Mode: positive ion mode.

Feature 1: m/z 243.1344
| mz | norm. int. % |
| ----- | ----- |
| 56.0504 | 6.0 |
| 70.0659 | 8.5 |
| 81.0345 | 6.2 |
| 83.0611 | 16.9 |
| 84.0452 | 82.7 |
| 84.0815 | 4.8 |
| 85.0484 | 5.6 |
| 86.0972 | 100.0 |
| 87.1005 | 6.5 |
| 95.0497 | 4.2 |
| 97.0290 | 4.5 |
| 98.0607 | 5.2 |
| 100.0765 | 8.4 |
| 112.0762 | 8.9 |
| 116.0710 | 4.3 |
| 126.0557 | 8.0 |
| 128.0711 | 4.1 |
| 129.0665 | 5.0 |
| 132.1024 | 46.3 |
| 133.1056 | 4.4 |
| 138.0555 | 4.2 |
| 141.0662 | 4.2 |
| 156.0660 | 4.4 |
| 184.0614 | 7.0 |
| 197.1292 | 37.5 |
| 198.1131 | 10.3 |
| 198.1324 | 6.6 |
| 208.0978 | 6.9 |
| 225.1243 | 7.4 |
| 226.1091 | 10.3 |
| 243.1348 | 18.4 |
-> The ion is C11H19N2O4+. Class: Carboxylic acids and derivatives. Confidence 1.00. Retention time: 185 s.
Peaks:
- 56.0504 C3H6N+
- 70.0659 C4H8N+
- 81.0345 C5H5O+
- 83.0611 C4H7N2+
- 84.0452 C4H6NO+
- 84.0815 C5H10N+
- 86.0972 C5H12N+
- 95.0497 C6H7O+
- 97.0290 C5H5O2+
- 98.0607 C5H8NO+
- 100.0765 C5H10NO+
- 112.0762 C6H10NO+
- 116.0710 C5H10NO2+
- 126.0557 C6H8NO2+
- 128.0711 C6H10NO2+
- 129.0665 C5H9N2O2+
- 132.1024 C6H14NO2+
- 138.0555 C7H8NO2+
- 141.0662 C6H9N2O2+
- 156.0660 C7H10NO3+
- 184.0614 C8H10NO4+
- 197.1292 C10H17N2O2+
- 198.1131 C10H16NO3+
- 208.0978 C11H14NO3+
- 225.1243 C11H17N2O3+
- 226.1091 C11H16NO4+
- 243.1348 C11H19N2O4+ (precursor)

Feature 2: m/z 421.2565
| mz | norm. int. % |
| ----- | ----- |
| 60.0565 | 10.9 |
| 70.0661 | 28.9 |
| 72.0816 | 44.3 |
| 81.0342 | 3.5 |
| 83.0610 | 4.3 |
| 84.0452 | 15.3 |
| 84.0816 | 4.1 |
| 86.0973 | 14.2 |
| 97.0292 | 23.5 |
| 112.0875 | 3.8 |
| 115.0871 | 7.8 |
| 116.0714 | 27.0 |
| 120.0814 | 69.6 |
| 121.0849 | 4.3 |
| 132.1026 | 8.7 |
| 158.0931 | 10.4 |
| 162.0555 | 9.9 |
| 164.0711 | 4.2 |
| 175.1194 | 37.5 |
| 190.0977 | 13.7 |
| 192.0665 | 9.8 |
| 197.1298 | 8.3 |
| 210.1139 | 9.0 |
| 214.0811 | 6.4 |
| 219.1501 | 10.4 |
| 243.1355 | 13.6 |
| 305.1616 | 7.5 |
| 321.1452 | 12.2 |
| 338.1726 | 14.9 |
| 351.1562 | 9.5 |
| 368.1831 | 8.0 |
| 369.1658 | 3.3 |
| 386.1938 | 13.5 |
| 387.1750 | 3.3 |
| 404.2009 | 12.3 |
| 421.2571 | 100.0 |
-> Likely formula C20H32N6O4 ([M+H]+, ion C20H33N6O4+). Confidence 0.99. Retention time: 186 s.
Peaks:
- 70.0661 C4H8N+
- 72.0816 C4H10N+
- 81.0342 C5H5O+
- 83.0610 C4H7N2+
- 84.0452 C4H6NO+
- 84.0816 C5H10N+
- 86.0973 C5H12N+
- 97.0292 C5H5O2+
- 112.0875 C5H10N3+
- 115.0871 C5H11N2O+
- 116.0714 C5H10NO2+
- 120.0814 C8H10N+
- 132.1026 C6H14NO2+
- 158.0931 C6H12N3O2+
- 162.0555 C9H8NO2+
- 164.0711 C9H10NO2+
- 175.1194 C6H15N4O2+
- 190.0977 C10H12N3O+
- 192.0665 C10H10NO3+
- 197.1298 C10H17N2O2+
- 210.1139 C11H16NO3+
- 219.1501 C13H19N2O+
- 243.1355 C11H19N2O4+
- 305.1616 C15H21N4O3+
- 321.1452 C14H19N5O4+•
- 421.2571 C20H33N6O4+ (precursor)
Ranked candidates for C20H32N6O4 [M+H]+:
- Val-Phe-Arg, CC(C)C(N)C(=O)NC(Cc1ccccc1)C(=O)NC(CCCN=C(N)N)C(=O)O (43%)
- phenylalanylvalylarginine, CC(C)C(NC(=O)C(N)Cc1ccccc1)C(=O)NC(CCCN=C(N)N)C(=O)O (3%)
- something else (54%)

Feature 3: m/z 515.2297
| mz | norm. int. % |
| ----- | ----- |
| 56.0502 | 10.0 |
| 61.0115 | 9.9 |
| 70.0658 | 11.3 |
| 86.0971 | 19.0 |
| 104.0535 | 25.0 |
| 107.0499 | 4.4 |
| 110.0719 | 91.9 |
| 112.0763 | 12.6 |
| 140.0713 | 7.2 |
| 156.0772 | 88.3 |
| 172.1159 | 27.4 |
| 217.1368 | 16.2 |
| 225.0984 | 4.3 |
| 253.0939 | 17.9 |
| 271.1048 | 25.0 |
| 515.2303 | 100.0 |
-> Likely formula C21H34N6O7S ([M+H]+, ion C21H35N6O7S+). Class: Polypeptides. Confidence 1.00. Retention time: 186 s.
Peaks:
- 56.0502 C3H6N+
- 61.0115 C2H5S+
- 70.0658 C4H8N+
- 86.0971 C5H12N+
- 104.0535 C4H10NS+
- 107.0499 C7H7O+
- 110.0719 C5H8N3+
- 140.0713 C7H10NO2+
- 156.0772 C6H10N3O2+
- 172.1159 C9H18NS+
- 225.0984 C8H17O7+
- 253.0939 C10H13N4O4+
- 271.1048 C10H15N4O5+
- 515.2303 C21H35N6O7S+ (precursor)

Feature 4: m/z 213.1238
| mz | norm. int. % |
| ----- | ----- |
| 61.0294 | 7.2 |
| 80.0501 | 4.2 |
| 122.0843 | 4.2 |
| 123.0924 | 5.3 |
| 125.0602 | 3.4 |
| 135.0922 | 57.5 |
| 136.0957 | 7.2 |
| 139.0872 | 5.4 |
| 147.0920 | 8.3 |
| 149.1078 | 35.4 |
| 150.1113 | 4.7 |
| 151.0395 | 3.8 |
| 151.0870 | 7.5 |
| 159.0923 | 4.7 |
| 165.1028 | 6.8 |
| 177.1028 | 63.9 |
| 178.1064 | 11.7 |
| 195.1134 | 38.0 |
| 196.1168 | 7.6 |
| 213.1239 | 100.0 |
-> Likely formula C10H16N2O3 ([M+H]+, ion C10H17N2O3+). Class: Diazines. Confidence 0.97. Retention time: 188 s.
Peaks:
- 61.0294 C2H5O2+
- 80.0501 C5H6N+
- 123.0924 C7H11N2+
- 125.0602 C7H9O2+
- 135.0922 C8H11N2+
- 139.0872 C7H11N2O+
- 147.0920 C9H11N2+
- 149.1078 C9H13N2+
- 151.0870 C8H11N2O+
- 159.0923 C10H11N2+
- 165.1028 C9H13N2O+
- 177.1028 C10H13N2O+
- 195.1134 C10H15N2O2+
- 213.1239 C10H17N2O3+ (precursor)
Ranked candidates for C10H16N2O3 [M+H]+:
- Cc1cnc(C)c(CC(O)C(O)CO)n1 (in silico) (8%)
- 4-(5,6-dimethylpyrazin-2-yl)butane-1,2,3-triol, Cc1ncc(CC(O)C(O)CO)nc1C (7%)
- Cc1cnc(CC(O)C(O)CO)c(C)n1 (in silico) (4%)
- something else (81%)

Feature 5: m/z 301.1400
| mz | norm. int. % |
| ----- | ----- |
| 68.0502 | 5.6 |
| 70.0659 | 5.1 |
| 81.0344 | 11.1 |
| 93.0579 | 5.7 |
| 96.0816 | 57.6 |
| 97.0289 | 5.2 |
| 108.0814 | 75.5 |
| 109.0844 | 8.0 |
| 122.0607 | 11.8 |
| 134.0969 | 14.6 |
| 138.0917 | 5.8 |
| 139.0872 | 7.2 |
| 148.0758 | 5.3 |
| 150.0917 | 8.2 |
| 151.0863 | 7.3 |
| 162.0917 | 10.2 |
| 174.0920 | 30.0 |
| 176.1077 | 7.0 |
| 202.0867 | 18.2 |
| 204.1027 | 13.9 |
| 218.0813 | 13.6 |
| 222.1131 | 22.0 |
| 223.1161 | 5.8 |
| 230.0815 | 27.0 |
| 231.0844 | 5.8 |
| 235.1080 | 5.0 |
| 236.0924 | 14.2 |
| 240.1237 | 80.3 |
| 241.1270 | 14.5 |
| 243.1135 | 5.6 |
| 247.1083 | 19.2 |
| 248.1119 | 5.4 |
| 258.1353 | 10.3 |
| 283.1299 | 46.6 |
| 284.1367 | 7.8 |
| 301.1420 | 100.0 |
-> Likely formula C13H20N2O6 ([M+H]+, ion C13H21N2O6+). Confidence 1.00. Retention time: 188 s.
Peaks:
- 68.0502 C4H6N+
- 70.0659 C4H8N+
- 81.0344 C5H5O+
- 96.0816 C6H10N+
- 97.0289 C5H5O2+
- 108.0814 C7H10N+
- 122.0607 C7H8NO+
- 134.0969 C9H12N+
- 138.0917 C8H12NO+
- 139.0872 C7H11N2O+
- 148.0758 C9H10NO+
- 150.0917 C9H12NO+
- 162.0917 C10H12NO+
- 174.0920 C11H12NO+
- 176.1077 C11H14NO+
- 202.0867 C12H12NO2+
- 204.1027 C12H14NO2+
- 222.1131 C12H16NO3+
- 230.0815 C13H12NO3+
- 235.1080 C12H15N2O3+
- 236.0924 C12H14NO4+
- 240.1237 C12H18NO4+
- 247.1083 C13H15N2O3+
- 258.1353 C12H20NO5+
- 283.1299 C13H19N2O5+
- 301.1420 C13H21N2O6+ (precursor)

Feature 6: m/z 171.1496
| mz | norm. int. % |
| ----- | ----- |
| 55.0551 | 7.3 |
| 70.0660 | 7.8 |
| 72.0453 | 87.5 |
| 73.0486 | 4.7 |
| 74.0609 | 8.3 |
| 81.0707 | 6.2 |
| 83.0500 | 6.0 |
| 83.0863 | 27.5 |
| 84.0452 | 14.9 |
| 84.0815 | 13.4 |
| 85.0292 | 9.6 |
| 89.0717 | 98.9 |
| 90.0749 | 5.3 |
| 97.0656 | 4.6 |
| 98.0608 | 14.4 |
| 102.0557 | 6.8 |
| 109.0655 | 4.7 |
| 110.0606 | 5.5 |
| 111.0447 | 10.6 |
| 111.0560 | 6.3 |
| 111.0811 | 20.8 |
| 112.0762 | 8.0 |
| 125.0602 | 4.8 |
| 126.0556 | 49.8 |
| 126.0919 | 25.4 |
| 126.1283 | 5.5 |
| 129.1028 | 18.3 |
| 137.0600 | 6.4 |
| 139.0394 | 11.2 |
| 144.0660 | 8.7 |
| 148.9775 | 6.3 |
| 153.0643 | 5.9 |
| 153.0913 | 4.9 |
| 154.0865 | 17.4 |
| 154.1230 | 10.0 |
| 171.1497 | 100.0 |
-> Likely formula C9H18N2O ([M+H]+, ion C9H19N2O+). Confidence 0.91. Retention time: 188 s.
Peaks:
- 55.0551 C4H7+
- 70.0660 C4H8N+
- 72.0453 C3H6NO+
- 74.0609 C3H8NO+
- 81.0707 C6H9+
- 83.0500 C5H7O+
- 83.0863 C6H11+
- 84.0452 C4H6NO+
- 84.0815 C5H10N+
- 89.0717 C3H9N2O+
- 97.0656 C6H9O+
- 98.0608 C5H8NO+
- 111.0811 C7H11O+
- 112.0762 C6H10NO+
- 126.0919 C7H12NO+
- 126.1283 C8H16N+
- 129.1028 C6H13N2O+
- 154.1230 C9H16NO+
- 171.1497 C9H19N2O+ (precursor)
Ranked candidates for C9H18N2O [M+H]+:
- 3-Cyclohexyl-1,1-dimethylurea, CN(C)C(=O)NC1CCCCC1 (19%)
- something else (81%)

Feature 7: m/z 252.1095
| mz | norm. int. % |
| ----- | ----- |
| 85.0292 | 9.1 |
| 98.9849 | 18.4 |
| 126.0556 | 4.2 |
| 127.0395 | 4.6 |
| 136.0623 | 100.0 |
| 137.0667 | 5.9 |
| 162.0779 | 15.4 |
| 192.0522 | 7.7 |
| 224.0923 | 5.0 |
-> Likely formula C10H13N5O3 ([M+H]+, ion C10H14N5O3+). Confidence 0.91. Retention time: 188 s.
Peaks:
- 85.0292 C4H5O2+
- 126.0556 C6H8NO2+
- 127.0395 C6H7O3+
- 136.0623 C5H6N5+
- 162.0779 C7H8N5+
- 192.0522 C7H6N5O2+

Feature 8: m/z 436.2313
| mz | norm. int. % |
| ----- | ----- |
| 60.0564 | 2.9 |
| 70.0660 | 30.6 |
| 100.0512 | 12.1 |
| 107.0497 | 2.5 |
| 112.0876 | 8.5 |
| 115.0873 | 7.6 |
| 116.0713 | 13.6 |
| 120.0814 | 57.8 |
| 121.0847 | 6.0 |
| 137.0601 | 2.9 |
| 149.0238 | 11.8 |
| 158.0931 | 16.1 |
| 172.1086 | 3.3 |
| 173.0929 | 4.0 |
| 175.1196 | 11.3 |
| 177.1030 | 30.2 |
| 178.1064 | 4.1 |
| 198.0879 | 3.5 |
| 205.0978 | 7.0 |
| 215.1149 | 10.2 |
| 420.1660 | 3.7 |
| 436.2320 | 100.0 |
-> Likely formula C19H29N7O5 ([M+H]+, ion C19H30N7O5+). Confidence 1.00. Retention time: 189 s.
Peaks:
- 70.0660 C4H8N+
- 100.0512 C3H6N3O+
- 107.0497 C7H7O+
- 112.0876 C5H10N3+
- 115.0873 C5H11N2O+
- 116.0713 C5H10NO2+
- 120.0814 C8H10N+
- 137.0601 C8H9O2+
- 149.0238 C8H5O3+
- 158.0931 C6H12N3O2+
- 172.1086 C7H14N3O2+
- 173.0929 C7H13N2O3+
- 175.1196 C6H15N4O2+
- 177.1030 C10H13N2O+
- 198.0879 C8H12N3O3+
- 205.0978 C11H13N2O2+
- 215.1149 C8H15N4O3+
- 436.2320 C19H30N7O5+ (precursor)
Ranked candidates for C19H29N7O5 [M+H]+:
- N=C(N)NCCCC(NC(=O)CNC(=O)C(Cc1ccccc1)NC(=O)CN)C(=O)O (in silico) (12%)
- something else (88%)

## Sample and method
Source: Cyrtopodium glutiniferum
Instrument: Q Exactive Plus
Study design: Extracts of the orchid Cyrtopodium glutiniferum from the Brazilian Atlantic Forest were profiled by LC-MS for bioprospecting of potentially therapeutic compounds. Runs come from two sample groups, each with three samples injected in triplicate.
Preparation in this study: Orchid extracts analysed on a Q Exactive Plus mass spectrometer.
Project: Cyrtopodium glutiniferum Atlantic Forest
